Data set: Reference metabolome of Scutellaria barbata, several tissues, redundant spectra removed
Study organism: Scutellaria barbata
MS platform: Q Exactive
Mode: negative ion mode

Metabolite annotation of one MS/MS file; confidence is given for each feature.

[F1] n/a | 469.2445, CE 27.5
469.2450: 100% = C24H37O9- precursor
427.2339: 16% = C22H35O8- (loss of C2H2O)
409.2242: 6% = C22H33O7- (loss of C2H4O2)
265.1813: 22% = C16H25O3-
247.1707: 16% = C16H23O2-
231.1026: 19% = C14H15O3-
203.1081: 6% = C13H15O2-
202.0638: 6%
187.0765: 8% = C12H11O2-
135.0457: 12% = C8H7O2-
134.0378: 11% = C8H6O2-•
122.0249: 19%
119.0503: 9% = C8H7O-
113.0247: 9% = C5H5O3-
101.0246: 30% = C4H5O3-
89.0246: 7% = C3H5O3-
85.0296: 6% = C4H5O2-
83.0140: 12% = C4H3O2-
73.0295: 51% = C3H5O2-
71.0139: 28% = C3H3O2-
61.9883: 8%
59.0139: 66% = C2H3O2-
Composition C24H37O9-; not identified further. Estimated probability 0.99.

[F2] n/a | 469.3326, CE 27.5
469.3326: 100% = C30H45O4- precursor
440.3252: 10%
439.3220: 74% = C29H43O3- (loss of CH2O)
70.0062: 1%
Ion C30H45O4-, likely [M-H]- of C30H46O4; structure open. Estimated probability 0.91.

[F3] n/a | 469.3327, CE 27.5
469.3327: 100% = C30H45O4- precursor
387.2549: 4% = C24H35O4- (loss of C6H10)
292.8807: 1%
185.0651: 1%
97.0661: 1% = C6H9O-
Composition C30H45O4-; not identified further. Estimated probability 0.95.

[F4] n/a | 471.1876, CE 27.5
471.1816: 4%
250.1173: 3%
249.1133: 64% = C14H17O4-
206.1279: 2%
205.1235: 58% = C13H17O2-
187.1131: 4% = C13H15O-
161.1338: 22% = C12H17-
161.0456: 9% = C6H9O5-
149.0461: 3%
143.0356: 2%
131.0355: 3%
119.0353: 3%
113.0247: 9% = C5H5O3-
101.0245: 48% = C4H5O3-
99.0452: 8% = C5H7O2-
89.0245: 7% = C3H5O3-
85.0297: 4%
83.0139: 18% = C4H3O2-
81.0711: 3%
73.0295: 83% = C3H5O2-
71.0139: 23% = C3H3O2-
59.0139: 100% = C2H3O2-
Ion C22H31O11-, likely [M-H]- of C22H32O11; structure open. Estimated probability 0.85.

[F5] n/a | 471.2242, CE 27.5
471.2221: 1% = C23H35O10- precursor
207.1392: 6% = C13H19O2-
203.0559: 1%
119.0507: 1%
73.0296: 1%
71.0139: 3%
59.0139: 100% = C2H3O2-
Best formula C23H36O10 as [M-H]-; not identified further.

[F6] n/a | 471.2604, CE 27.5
471.2600: 100% = C24H39O9- precursor
436.0737: 2%
435.0735: 3%
295.2279: 18% = C18H31O3- (loss of C6H8O6)
277.2173: 5% = C18H29O2- (loss of C6H10O7)
175.0248: 4% = C6H7O6-
162.8386: 2%
160.8421: 4%
129.0191: 2% = C5H5O4-
119.0500: 2% = C8H7O-
116.0117: 6%
113.0245: 17% = C5H5O3-
103.0151: 3%
99.0086: 2% = C4H3O3-
95.0140: 3% = C5H3O2-
87.0088: 9% = C3H3O3-
85.0296: 24% = C4H5O2-
75.0088: 25% = C2H3O3-
72.9931: 7% = C2HO3-
71.0139: 17% = C3H3O2-
59.0139: 15% = C2H3O2-
57.0344: 3% = C3H5O-
Ion C24H39O9-, likely [M-H]- of C24H40O9; structure open. Estimated probability 0.95.

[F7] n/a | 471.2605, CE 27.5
471.2607: 100% = C24H39O9- precursor
453.2504: 7%
291.1966: 5% = C18H27O3- (loss of C6H12O6)
249.1874: 3%
247.2066: 2% = C17H27O-
211.1343: 2%
161.0463: 2%
135.0457: 2%
122.0250: 3%
119.0503: 2%
119.0352: 6% = C4H7O4-
113.0245: 8% = C5H5O3-
111.0813: 3%
101.0245: 10% = C4H5O3-
95.0140: 2% = C5H3O2-
89.0246: 13% = C3H5O3-
85.0296: 5% = C4H5O2-
83.0141: 2% = C4H3O2-
73.0295: 3% = C3H5O2-
71.0139: 19% = C3H3O2-
59.0139: 96% = C2H3O2-
57.0345: 2% = C3H5O-
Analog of 12:4+3O fatty acyl hexoside (O=C(O)CC1CCC(=O)C1CC=CCCOC1OC(CO)C(O)C(O)C1O); mass difference +84.0939, +C6H12. Formula C24H40O9, [M-H]-.

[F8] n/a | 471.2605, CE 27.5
471.2607: 100% = C24H39O9- precursor
453.2504: 7%
291.1966: 5% = C18H27O3- (loss of C6H12O6)
249.1874: 3%
247.2066: 2% = C17H27O-
211.1343: 2%
161.0463: 2%
135.0457: 2%
122.0250: 3%
119.0503: 2%
119.0352: 6% = C4H7O4-
113.0245: 8% = C5H5O3-
111.0813: 3%
101.0245: 10% = C4H5O3-
95.0140: 2% = C5H3O2-
89.0246: 13% = C3H5O3-
85.0296: 5% = C4H5O2-
83.0141: 2% = C4H3O2-
73.0295: 3% = C3H5O2-
71.0139: 19% = C3H3O2-
59.0139: 96% = C2H3O2-
57.0345: 2% = C3H5O-
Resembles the [M-H]- spectrum of 12:4+3O fatty acyl hexoside (O=C(O)CC1CCC(=O)C1CC=CCCOC1OC(CO)C(O)C(O)C1O, m/z 387.1661); the precursor differs by +C6H12. That gives C24H40O9 ([M-H]-).

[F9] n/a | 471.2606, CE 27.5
471.2602: 100% = C24H39O9- precursor
309.2064: 5%
292.1997: 4%
291.1969: 53% = C18H27O3- (loss of C6H12O6)
211.1342: 21% = C12H19O3-
199.1339: 5% = C11H19O3-
197.1188: 6% = C11H17O3-
162.8395: 4%
151.1128: 3% = C10H15O-
135.0453: 7% = C8H7O2-
123.0284: 3%
122.0249: 9%
119.0502: 3% = C8H7O-
119.0352: 7% = C4H7O4-
113.0247: 9% = C5H5O3-
101.0246: 12% = C4H5O3-
89.0246: 17% = C3H5O3-
85.0295: 7% = C4H5O2-
73.0295: 5% = C3H5O2-
71.0139: 26% = C3H3O2-
61.9884: 4%
59.0139: 49% = C2H3O2-
Ion C24H39O9-, likely [M-H]- of C24H40O9; structure open. Estimated probability 0.98.

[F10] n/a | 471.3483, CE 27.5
471.3482: 100% = C30H47O4- precursor
454.3390: 1%
453.3376: 13% = C30H45O3- (loss of H2O)
451.8789: 1%
427.3600: 1% = C29H47O2- (loss of CO2)
411.3270: 1% = C28H43O2- (loss of C2H4O2)
407.3329: 1%
365.0862: 1%
337.0941: 1%
295.0795: 1%
166.9895: 1%
71.0503: 2% = C4H7O-
Ion C30H47O4-, likely [M-H]- of C30H48O4; structure open. Estimated probability 0.98.
Chance of each structure for C30H48O4 [M-H]-: Pomolic acid, CC1CCC2(C(=O)O)CCC3(C)C(=CCC4C5(C)CCC(O)C(C)(C)C5CCC43C)C2C1(C)O, p=0.22; CC1C(O)CC2(C)CCC3(C)C(=CCC4C(C)(CC(=O)O)C(C(C)(C)C=O)CCC43C)C2C1C, p=0.05; not listed, p=0.73

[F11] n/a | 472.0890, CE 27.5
369.0797: 6%
368.0775: 100% = C19H14NO7- (loss of C3H4O4)
364.0461: 5% = C19H10NO7- (loss of C3H8O4)
352.0830: 39% = C19H14NO6- (loss of C3H4O5)
340.0833: 11% = C18H14NO6- (loss of C4H4O5)
320.0559: 18% = C18H10NO5- (loss of C4H8O6)
308.0567: 23% = C17H10NO5- (loss of C5H8O6)
281.0644: 5%
280.0616: 55% = C16H10NO4- (loss of C6H8O7)
271.0617: 10% = C15H11O5-
268.0618: 78% = C15H10NO4-
243.0660: 6% = C14H11O4-
226.0509: 4% = C13H8NO3-
215.9943: 6%
203.9939: 6%
187.9989: 4%
175.9993: 35%
163.9994: 28%
136.0042: 23%
108.0092: 5%
99.0088: 5% = C4H3O3-
65.9985: 19% = C3NO-
C22H18NO11- fits the precursor and fragments; [M-H]- of C22H19NO11. Structure not assigned.

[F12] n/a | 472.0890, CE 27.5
428.0999: 65% = C21H18NO9- (loss of CO2)
396.0679: 21%
368.0783: 64% = C19H14NO7- (loss of C3H4O4)
352.0817: 90%
340.0837: 23% = C18H14NO6- (loss of C4H4O5)
320.0568: 37% = C18H10NO5- (loss of C4H8O6)
310.1076: 18%
310.0746: 16%
308.0577: 24% = C17H10NO5- (loss of C5H8O6)
292.0626: 14% = C17H10NO4- (loss of C5H8O7)
280.0611: 67% = C16H10NO4- (loss of C6H8O7)
271.0611: 100% = C15H11O5-
270.0779: 15% = C15H12NO4-
269.0443: 14%
268.0621: 77% = C15H10NO4-
264.0672: 16% = C16H10NO3-
243.0663: 23% = C14H11O4-
175.9993: 26%
163.9992: 35%
136.0043: 40%
110.0010: 15%
65.9986: 28% = C3NO-
Formula only (level 4): C22H19NO11, [M-H]-.

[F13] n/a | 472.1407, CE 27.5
472.1408: 100% = C27H22NO7- precursor
352.0827: 12% = C19H14NO6- (loss of C8H8O)
327.1074: 6%
326.1036: 70% = C18H16NO5- (loss of C9H6O2)
310.0727: 14% = C17H12NO5- (loss of C10H10O2)
206.0459: 38% = C10H8NO4-
190.0146: 9%
188.0357: 7% = C10H6NO3-
187.0404: 6% = C11H7O3-
178.0515: 10% = C9H8NO3-
164.0354: 10% = C8H6NO3-
162.0564: 7% = C9H8NO2-
161.0608: 7% = C10H9O2-
145.0297: 20% = C9H5O2-
143.0504: 6% = C10H7O-
138.0564: 15% = C7H8NO2-
122.0250: 24% = C6H4NO2-
120.0456: 6% = C7H6NO-
119.0504: 100% = C8H7O-
96.0457: 6% = C5H6NO-
93.0346: 6% = C6H5O-
59.0139: 15% = C2H3O2-
Ion C27H22NO7-, likely [M-H]- of C27H23NO7; structure open. Estimated probability 0.99.

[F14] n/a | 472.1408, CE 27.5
472.1406: 100% = C27H22NO7- precursor
352.0842: 9% = C19H14NO6- (loss of C8H8O)
327.1069: 5%
326.1038: 67% = C18H16NO5- (loss of C9H6O2)
310.0725: 13% = C17H12NO5- (loss of C10H10O2)
308.0926: 6% = C18H14NO4- (loss of C9H8O3)
269.0455: 7% = C15H9O5-
206.0459: 35% = C10H8NO4-
190.0144: 10%
188.0351: 6% = C10H6NO3-
187.0399: 6% = C11H7O3-
178.0515: 11% = C9H8NO3-
164.0355: 11% = C8H6NO3-
162.0557: 6% = C9H8NO2-
161.0609: 5% = C10H9O2-
145.0297: 19% = C9H5O2-
138.0562: 12% = C7H8NO2-
120.0456: 6% = C7H6NO-
119.0504: 87% = C8H7O-
117.0349: 5% = C8H5O-
96.0456: 6% = C5H6NO-
93.0348: 6% = C6H5O-
Composition C27H22NO7-; not identified further. Estimated probability 0.99.

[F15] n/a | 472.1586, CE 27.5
472.1593: 100% = C20H22N7O7- precursor
429.1521: 19% = C19H21N6O6- (loss of HNCO)
411.1422: 7% = C19H19N6O5- (loss of CH3NO2)
404.1578: 55% = C18H22N5O6- (loss of C2N2O)
385.1631: 19% = C18H21N6O4- (loss of C2HNO3)
343.1124: 12%
300.1105: 49% = C14H14N5O3- (loss of C6H8N2O4)
275.1156: 9% = C13H15N4O3- (loss of C7H7N3O4)
233.0931: 20% = C12H13N2O3-
221.0934: 11% = C11H13N2O3-
189.1037: 6% = C11H13N2O-
177.1035: 9% = C10H13N2O-
163.0627: 11% = C7H7N4O-
148.0408: 14% = C8H6NO2-
147.0571: 6% = C8H7N2O-
146.0459: 6% = C5H8NO4-
136.0404: 6% = C7H6NO2-
135.0564: 8% = C7H7N2O-
128.0356: 45% = C5H6NO3-
126.0673: 5% = C5H8N3O-
102.0562: 6% = C4H8NO2-
92.0507: 22% = C6H6N-
Ion C20H22N7O7-, likely [M-H]- of C20H23N7O7; structure open. Likely class: Carboxylic acids and derivatives. Estimated probability 0.98.
Chance of each structure for C20H23N7O7 [M-H]-: N=c1nc(O)c2c([nH]1)N=CC(CNc1ccc(C(=O)NC(CCC(=O)O)C(=O)O)cc1)N2CO, p=0.14; CN1C(=O)c2nc(N)nc(=O)n2CC1CNc1ccc(C(=O)NC(CCC(=O)O)C(=O)O)cc1, p=0.07; Nc1nc(O)c2c(n1)NC(CNc1ccc(C(=O)NC(CCC(=O)O)C(=O)O)cc1)CN2C=O, p=0.04; not listed, p=0.75

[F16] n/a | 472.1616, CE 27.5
326.1041: 7% = C18H16NO5- (loss of C6H10O4)
272.0645: 3%
271.0614: 39% = C15H11O5-
269.0451: 6% = C15H9O5-
268.0370: 6%
206.0460: 4%
200.0932: 18% = C9H14NO4-
185.0613: 2%
162.0284: 5%
161.0246: 100% = C9H5O3-
135.0455: 15% = C8H7O2-
133.0298: 5% = C8H5O2-
119.0504: 9% = C8H7O-
117.0348: 31% = C8H5O-
114.0563: 13% = C5H8NO2-
110.0335: 2%
109.0297: 69% = C6H5O2-
93.0348: 3%
84.0456: 5% = C4H6NO-
71.0139: 4%
61.9883: 4%
59.0139: 12% = C2H3O2-
Formula only (level 4): C24H27NO9, [M-H]-.

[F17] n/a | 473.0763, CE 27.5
473.0759: 100% = C19H21O12S- precursor
393.1191: 9% = C19H21O9- (loss of SO3)
275.0233: 25% = C10H11O7S- (loss of C9H10O5)
245.0125: 49% = C9H9O6S-
197.0456: 30% = C9H9O5-
195.0664: 31% = C10H11O4-
182.0222: 19% = C8H6O5-•
180.0433: 5%
175.0400: 5% = C10H7O3-
166.9987: 7%
165.0558: 92% = C9H9O3-
160.0167: 5%
153.0561: 5% = C8H9O3-
150.0324: 78% = C8H6O3-•
149.0242: 8% = C8H5O3-
123.0089: 5%
122.0376: 8%
121.0295: 10% = C7H5O2-
96.9602: 5% = HO4S-
80.9652: 12% = HO3S-
79.9574: 22%
59.0139: 4% = C2H3O2-
Composition C19H21O12S-; not identified further. Estimated probability 1.00.

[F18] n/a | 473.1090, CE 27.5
473.1090: 47% = C23H21O11- precursor
311.0569: 2%
270.0491: 6%
269.0457: 100% = C15H9O5-
225.0559: 5% = C14H9O3-
224.0479: 1%
201.0560: 1%
197.0609: 2%
196.0529: 2%
183.0454: 3%
181.0661: 1%
169.0662: 1%
161.0246: 3%
159.0453: 3%
151.0038: 3%
149.0246: 3%
121.0296: 1%
117.0348: 8% = C8H5O-
107.0140: 4%
93.0348: 1%
65.0033: 2%
63.0240: 2%
Ion C23H21O11-, likely [M-H]- of C23H22O11; structure open. Estimated probability 0.95.

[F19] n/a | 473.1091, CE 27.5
270.0490: 6%
269.0456: 100% = C15H9O5-
251.0354: 2%
241.0502: 3%
223.0402: 3%
213.0558: 1%
197.0606: 3%
195.0452: 2%
171.0451: 1%
169.0661: 3%
141.0712: 1%
139.0035: 1%
136.9876: 2%
70.0467: 1%
65.0033: 2%
Ion C23H21O11-, likely [M-H]- of C23H22O11; structure open. Estimated probability 0.97.

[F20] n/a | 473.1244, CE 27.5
272.0644: 5%
271.0613: 100% = C15H11O5-
270.0533: 13% = C15H10O5-•
269.0456: 6% = C15H9O5-
253.0511: 6% = C15H9O4-
243.0663: 31% = C14H11O4-
227.0716: 2%
225.0561: 5% = C14H9O3-
173.0609: 2%
166.9989: 3%
165.9910: 10%
164.9828: 2%
152.0117: 7%
139.0040: 7%
137.9961: 3%
136.9881: 4%
136.0167: 2%
124.0169: 10%
111.0088: 4% = C5H3O3-
110.0011: 14%
82.0062: 3%
65.0032: 6% = C4HO-
Formula C27H22O8 ([M-H]-), rings plus double bonds: 17. No structure assigned.

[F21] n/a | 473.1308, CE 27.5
297.0040: 34%
269.0669: 42% = C12H13O7-
269.0094: 10%
239.0559: 19% = C11H11O6-
209.0458: 100% = C10H9O5-
194.0219: 10% = C9H6O5-•
181.0510: 15% = C9H9O4-
167.0352: 65% = C8H7O4-
166.0271: 17% = C8H6O4-•
152.0118: 14% = C7H4O4-•
151.0037: 10%
136.9884: 13%
133.0298: 12% = C8H5O2-
123.0454: 17% = C7H7O2-
113.0249: 15% = C5H5O3-
101.0246: 13% = C4H5O3-
99.0088: 15% = C4H3O3-
89.0246: 13% = C3H5O3-
85.0296: 8% = C4H5O2-
73.0295: 9% = C3H5O2-
71.0139: 22% = C3H3O2-
59.0139: 45% = C2H3O2-
Ion formula probably C20H25O13-. Estimated probability 0.89.

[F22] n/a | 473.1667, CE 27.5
473.1667: 47% = C21H29O12- precursor
413.1454: 24% = C19H25O10- (loss of C2H4O2)
329.0875: 8% = C14H17O9- (loss of C7H12O3)
323.1360: 5% = C13H23O9- (loss of C8H6O3)
269.0667: 39% = C12H13O7-
255.0512: 24% = C11H11O7-
239.0562: 18% = C11H11O6-
209.0456: 100% = C10H9O5-
195.0300: 8% = C9H7O5-
194.0224: 9%
181.0509: 15% = C9H9O4-
167.0351: 70% = C8H7O4-
166.0273: 16% = C8H6O4-•
153.0197: 5% = C7H5O4-
152.0115: 13% = C7H4O4-•
151.0037: 12%
123.0453: 16% = C7H7O2-
109.0296: 6% = C6H5O2-
108.0218: 9%
107.0139: 6%
71.0139: 9% = C3H3O2-
59.0138: 37% = C2H3O2-
Composition C21H29O12-; not identified further. Likely class: Tannins. Estimated probability 0.98.

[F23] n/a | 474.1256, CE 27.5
474.1233: 17% = C19H24NO13- precursor
337.0778: 100% = C12H17O11- (loss of C7H7NO2)
319.0670: 7% = C12H15O10- (loss of C7H9NO3)
193.0352: 11% = C6H9O7-
175.0250: 5% = C6H7O6-
161.0247: 7% = C9H5O3-
136.0406: 8% = C7H6NO2-
113.0246: 45% = C5H5O3-
101.0245: 4%
99.0090: 11% = C4H3O3-
95.0141: 7% = C5H3O2-
92.0506: 14% = C6H6N-
89.0245: 8% = C3H5O3-
87.0087: 9% = C3H3O3-
85.0296: 35% = C4H5O2-
75.0088: 23% = C2H3O3-
73.0296: 7% = C3H5O2-
72.9932: 6% = C2HO3-
71.0139: 28% = C3H3O2-
61.9884: 4%
59.0138: 28% = C2H3O2-
57.0345: 4%
Ion C19H24NO13-, likely [M-H]- of C19H25NO13; structure open. Estimated probability 0.99.

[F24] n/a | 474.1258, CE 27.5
451.2759: 1%
424.1217: 1%
419.1628: 1%
394.1845: 1%
350.6987: 1%
346.8645: 1%
209.8772: 1%
196.0253: 2%
163.0767: 27% = C10H11O2-
152.0354: 2%
148.0533: 22% = C9H8O2-•
61.9884: 100%
59.0138: 4% = C2H3O2-
Precursor ion composition C19H24NO13-; no structure assigned.

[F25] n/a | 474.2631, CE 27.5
474.2627: 8% = C23H41NO7P- precursor
278.2212: 7%
277.2174: 100% = C18H29O2- (loss of C5H12NO5P)
214.0488: 4%
196.0383: 2%
162.8392: 2%
140.0121: 2%
78.9591: 8% = O3P-
59.0138: 1%
Lipid: LPE 18:3 (C23H42NO7P, [M-H]-). Double-bond position and branching are not determined.
